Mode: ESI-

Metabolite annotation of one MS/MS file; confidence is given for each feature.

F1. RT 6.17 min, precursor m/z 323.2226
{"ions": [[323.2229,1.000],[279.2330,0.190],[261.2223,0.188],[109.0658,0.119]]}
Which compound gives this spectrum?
C19H31O4-; most likely C19H32O4 as [M-H]-. No structure assigned.
Peak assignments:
  323.2229: C19H31O4- (precursor)
  279.2330: C18H31O2- loss of CO2
  261.2223: C18H29O- loss of CH2O3
  109.0658: C7H9O-

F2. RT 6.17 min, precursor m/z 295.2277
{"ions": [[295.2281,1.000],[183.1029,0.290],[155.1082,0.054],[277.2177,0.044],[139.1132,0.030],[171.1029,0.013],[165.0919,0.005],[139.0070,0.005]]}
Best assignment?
Ion formula C18H31O3-; adduct and structure open. Likely class: Fatty Acyls.
Peak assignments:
  295.2281: C18H31O3- (precursor)
  277.2177: C18H29O2- loss of H2O
  183.1029: C10H15O3- loss of C8H16
  171.1029: C9H15O3- loss of C9H16
  155.1082: C9H15O2- loss of C9H16O
  139.1132: C9H15O- loss of C9H16O2

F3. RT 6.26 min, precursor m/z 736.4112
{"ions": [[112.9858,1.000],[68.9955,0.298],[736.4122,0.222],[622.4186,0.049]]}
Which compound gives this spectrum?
Ion formula C34H59N5NaO11-; adduct and structure open. This ion alone may not settle the call.
Peak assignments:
  736.4122: C34H59N5NaO11- (precursor)
  622.4186: C32H56N5O7- loss of C2H3NaO4
  112.9858: C2H2NaO4-
  68.9955: CH2NaO2-

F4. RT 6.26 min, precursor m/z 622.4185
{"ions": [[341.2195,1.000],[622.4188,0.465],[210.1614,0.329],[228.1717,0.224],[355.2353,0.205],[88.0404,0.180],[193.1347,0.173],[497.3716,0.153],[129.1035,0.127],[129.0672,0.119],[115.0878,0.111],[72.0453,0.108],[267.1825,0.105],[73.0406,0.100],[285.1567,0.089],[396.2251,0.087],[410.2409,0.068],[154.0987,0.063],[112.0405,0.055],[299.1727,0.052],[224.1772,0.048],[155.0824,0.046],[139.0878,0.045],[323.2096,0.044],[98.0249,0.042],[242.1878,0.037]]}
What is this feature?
C32H56N5O7-; most likely C32H57N5O7 as [M-H]-. No structure assigned. Likely class: Peptidomimetics.
Peak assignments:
  622.4188: C32H56N5O7- (precursor)
  497.3716: C26H49N4O5- loss of C6H7NO2
  410.2409: C19H32N5O5-
  396.2251: C18H30N5O5-
  355.2353: C17H31N4O4-
  341.2195: C16H29N4O4-
  323.2096: C16H27N4O3-
  299.1727: C13H23N4O4-
  285.1567: C12H21N4O4-
  228.1717: C11H22N3O2-
  224.1772: C12H22N3O-
  210.1614: C11H20N3O-
  193.1347: C11H17N2O-
  155.0824: C7H11N2O2-
  154.0987: C7H12N3O-
  139.0878: C7H11N2O-
  129.1035: C6H13N2O-
  129.0672: C5H9N2O2-
  115.0878: C5H11N2O-
  112.0405: C5H6NO2-
  98.0249: C4H4NO2-
  88.0404: C3H6NO2-
  73.0406: C2H5N2O-
  72.0453: C3H6NO-

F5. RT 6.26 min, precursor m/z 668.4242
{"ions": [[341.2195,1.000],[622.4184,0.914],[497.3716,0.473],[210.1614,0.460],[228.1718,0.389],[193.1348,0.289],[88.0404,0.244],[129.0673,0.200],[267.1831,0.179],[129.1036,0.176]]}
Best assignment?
Ion formula C33H58N5O9-; adduct and structure open. Likely class: Peptidomimetics.
Peak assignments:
  622.4184: C32H56N5O7- loss of CH2O2
  497.3716: C26H49N4O5- loss of C7H9NO4
  341.2195: C16H29N4O4-
  267.1831: C13H23N4O2-
  228.1718: C11H22N3O2-
  210.1614: C11H20N3O-
  193.1348: C11H17N2O-
  129.1036: C6H13N2O-
  129.0673: C5H9N2O2-
  88.0404: C3H6NO2-

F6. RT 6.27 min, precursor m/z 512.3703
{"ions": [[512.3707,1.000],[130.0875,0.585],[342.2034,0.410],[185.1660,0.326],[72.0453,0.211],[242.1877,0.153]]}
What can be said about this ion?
C27H50N3O6-; most likely C27H51N3O6 as [M-H]-. No structure assigned. Likely class: Carboxylic acids and derivatives.
Peak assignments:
  512.3707: C27H50N3O6- (precursor)
  342.2034: C16H28N3O5- loss of C11H22O
  242.1877: C12H24N3O2-
  185.1660: C10H21N2O-
  130.0875: C6H12NO2-
  72.0453: C3H6NO-

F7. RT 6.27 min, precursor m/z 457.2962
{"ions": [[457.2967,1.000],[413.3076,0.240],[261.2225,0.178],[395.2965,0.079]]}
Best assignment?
C28H41O5-; most likely C28H42O5 as [M-H]-. No structure assigned. Likely class: Steroids and steroid derivatives.
Peak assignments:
  457.2967: C28H41O5- (precursor)
  413.3076: C27H41O3- loss of CO2
  395.2965: C27H39O2- loss of CH2O3
  261.2225: C18H29O- loss of C10H12O4

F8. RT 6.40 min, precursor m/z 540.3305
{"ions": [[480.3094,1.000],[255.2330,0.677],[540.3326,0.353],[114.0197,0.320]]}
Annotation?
Ion formula C25H51NO9P-; adduct and structure open. Likely class: Glycerophospholipids.
Peak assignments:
  540.3326: C25H51NO9P- (precursor)
  480.3094: C23H47NO7P- loss of C2H4O2
  255.2330: C16H31O2-
  114.0197: C4H4NO3-

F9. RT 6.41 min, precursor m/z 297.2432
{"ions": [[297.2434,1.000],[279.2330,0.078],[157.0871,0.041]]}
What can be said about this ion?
Ion formula C18H33O3-; adduct and structure open. Likely class: Fatty Acyls.
Peak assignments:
  297.2434: C18H33O3- (precursor)
  279.2330: C18H31O2- loss of H2O
  157.0871: C8H13O3- loss of C10H20

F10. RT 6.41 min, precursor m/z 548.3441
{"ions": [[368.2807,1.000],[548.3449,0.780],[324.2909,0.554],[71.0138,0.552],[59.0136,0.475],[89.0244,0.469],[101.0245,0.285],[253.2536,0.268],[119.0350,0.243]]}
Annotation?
Ion formula C27H50NO10-; adduct and structure open. Likely class: Fatty Acyls.
Peak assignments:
  548.3449: C27H50NO10- (precursor)
  368.2807: C21H38NO4- loss of C6H12O6
  324.2909: C20H38NO2-
  253.2536: C17H33O-
  119.0350: C4H7O4-
  101.0245: C4H5O3-
  89.0244: C3H5O3-
  71.0138: C3H3O2-
  59.0136: C2H3O2-

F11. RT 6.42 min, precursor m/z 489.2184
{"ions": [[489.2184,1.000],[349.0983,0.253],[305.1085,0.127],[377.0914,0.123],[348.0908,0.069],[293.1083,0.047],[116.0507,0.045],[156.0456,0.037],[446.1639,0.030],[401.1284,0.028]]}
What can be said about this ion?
C32H29N2O3-; most likely C32H30N2O3 as [M-H]-. No structure assigned. Likely class: Prenol lipids.
Peak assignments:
  489.2184: C32H29N2O3- (precursor)
  446.1639: C29H22N2O3-•
  349.0983: C23H13N2O2- loss of C9H16O
  348.0908: C23H12N2O2-•
  305.1085: C22H13N2- loss of C10H16O3
  293.1083: C21H13N2- loss of C11H16O3
  156.0456: C10H6NO-
  116.0507: C8H6N-
Chance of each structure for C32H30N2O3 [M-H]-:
  Terrequinone A, C=CC(C)(C)c1[nH]c2ccccc2c1C1=C(O)C(=O)C(c2c[nH]c3ccccc23)=C(CC=C(C)C)C1=O 0.19
  C=CC(C)(C)c1[nH]c2ccccc2c1C1=C(CC=C(C)C)C(O)=C(c2c[nH]c3ccccc23)C(=O)C1=O 0.11
  C=CC(C)(C)n1cc(C2=C(O)C(=O)C(c3c[nH]c4ccccc34)=C(CC=C(C)C)C2=O)c2ccccc21 (in silico) 0.07
  not listed 0.63

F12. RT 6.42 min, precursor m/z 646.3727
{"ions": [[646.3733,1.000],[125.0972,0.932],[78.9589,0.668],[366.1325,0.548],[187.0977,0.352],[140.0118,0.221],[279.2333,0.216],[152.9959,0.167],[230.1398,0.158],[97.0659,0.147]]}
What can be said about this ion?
Ion formula C32H57NO10P-; adduct and structure open. Likely class: Glycerophospholipids.
Peak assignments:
  646.3733: C32H57NO10P- (precursor)
  366.1325: C14H25NO8P-
  279.2333: C18H31O2-
  230.1398: C11H20NO4-
  187.0977: C9H15O4-
  152.9959: C3H6O5P-
  140.0118: C2H7NO4P-
  125.0972: C8H13O-
  97.0659: C6H9O-
  78.9589: O3P-

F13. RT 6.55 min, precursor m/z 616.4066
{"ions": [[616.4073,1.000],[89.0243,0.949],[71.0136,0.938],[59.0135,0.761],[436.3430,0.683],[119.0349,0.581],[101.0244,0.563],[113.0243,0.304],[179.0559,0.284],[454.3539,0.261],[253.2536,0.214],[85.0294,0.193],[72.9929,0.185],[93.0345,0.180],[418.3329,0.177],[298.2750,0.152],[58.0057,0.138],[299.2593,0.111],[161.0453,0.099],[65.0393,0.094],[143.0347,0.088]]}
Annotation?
Ion formula C32H58NO10-; adduct and structure open. Likely class: Fatty Acyls.
Peak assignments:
  616.4073: C32H58NO10- (precursor)
  454.3539: C26H48NO5- loss of C6H10O5
  436.3430: C26H46NO4- loss of C6H12O6
  418.3329: C26H44NO3- loss of C6H14O7
  299.2593: C18H35O3-
  298.2750: C18H36NO2-
  253.2536: C17H33O-
  179.0559: C6H11O6-
  161.0453: C6H9O5-
  143.0347: C6H7O4-
  119.0349: C4H7O4-
  113.0243: C5H5O3-
  101.0244: C4H5O3-
  93.0345: C6H5O-
  89.0243: C3H5O3-
  85.0294: C4H5O2-
  72.9929: C2HO3-
  71.0136: C3H3O2-
  65.0393: C5H5-
  59.0135: C2H3O2-

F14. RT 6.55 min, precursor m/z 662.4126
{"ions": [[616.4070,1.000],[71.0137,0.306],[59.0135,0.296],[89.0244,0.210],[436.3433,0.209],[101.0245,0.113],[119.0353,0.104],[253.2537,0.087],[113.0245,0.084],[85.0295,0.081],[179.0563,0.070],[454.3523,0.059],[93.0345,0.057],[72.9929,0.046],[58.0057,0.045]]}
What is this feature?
Ion formula C33H60NO12-; adduct and structure open.
Peak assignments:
  616.4070: C32H58NO10- loss of CH2O2
  436.3433: C26H46NO4-
  253.2537: C17H33O-
  179.0563: C6H11O6-
  119.0353: C4H7O4-
  113.0245: C5H5O3-
  101.0245: C4H5O3-
  93.0345: C6H5O-
  89.0244: C3H5O3-
  85.0295: C4H5O2-
  72.9929: C2HO3-
  71.0137: C3H3O2-
  59.0135: C2H3O2-

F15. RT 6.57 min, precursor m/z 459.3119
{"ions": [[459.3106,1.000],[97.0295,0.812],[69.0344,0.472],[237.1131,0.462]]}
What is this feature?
Ion formula C28H43O5-; adduct and structure open.
Peak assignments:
  459.3106: C28H43O5- (precursor)
  237.1131: C13H17O4-
  97.0295: C5H5O2-
  69.0344: C4H5O-

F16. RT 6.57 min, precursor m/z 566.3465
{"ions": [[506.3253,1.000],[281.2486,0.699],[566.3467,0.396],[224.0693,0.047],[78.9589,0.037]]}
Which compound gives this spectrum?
C27H53NO9P-; most likely C26H52NO7P as [M+HCOO]-. No structure assigned. Likely class: Glycerophospholipids.
Peak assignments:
  566.3467: C27H53NO9P- (precursor)
  506.3253: C25H49NO7P- loss of C2H4O2
  281.2486: C18H33O2-
  224.0693: C7H15NO5P-

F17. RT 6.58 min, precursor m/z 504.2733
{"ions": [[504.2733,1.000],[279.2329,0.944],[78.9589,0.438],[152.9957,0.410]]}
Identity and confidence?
C24H43NO8P-; most likely C24H44NO8P as [M-H]-. No structure assigned. Likely class: Glycerophospholipids.
Peak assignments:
  504.2733: C24H43NO8P- (precursor)
  279.2329: C18H31O2-
  152.9957: C3H6O5P-
  78.9589: O3P-
Chance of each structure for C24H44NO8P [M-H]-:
  CCCCCC=CCC=CCCCCCCCC(=O)OCC(O)COP(=O)(O)OCCNC=O (in silico) 0.18
  CCCCC=CCC=CCCCCCCCC(=O)NCCOP(=O)(O)OCC(O)COC(C)=O 0.06
  not listed 0.76

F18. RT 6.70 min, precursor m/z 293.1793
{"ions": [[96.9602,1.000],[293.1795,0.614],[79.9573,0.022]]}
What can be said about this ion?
C14H29O4S-; most likely C14H30O4S as [M-H]-. No structure assigned. Likely class: Organic sulfuric acids and derivatives.
Peak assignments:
  293.1795: C14H29O4S- (precursor)
  96.9602: HO4S- loss of C14H28
Chance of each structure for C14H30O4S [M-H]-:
  Myristyl sulfate, CCCCCCCCCCCCCCOS(=O)(=O)O 0.30
  sodium-tetradecyl-sulfate, CCCCC(CC)CCC(CC(C)C)OS(=O)(=O)O 0.14
  not listed 0.56
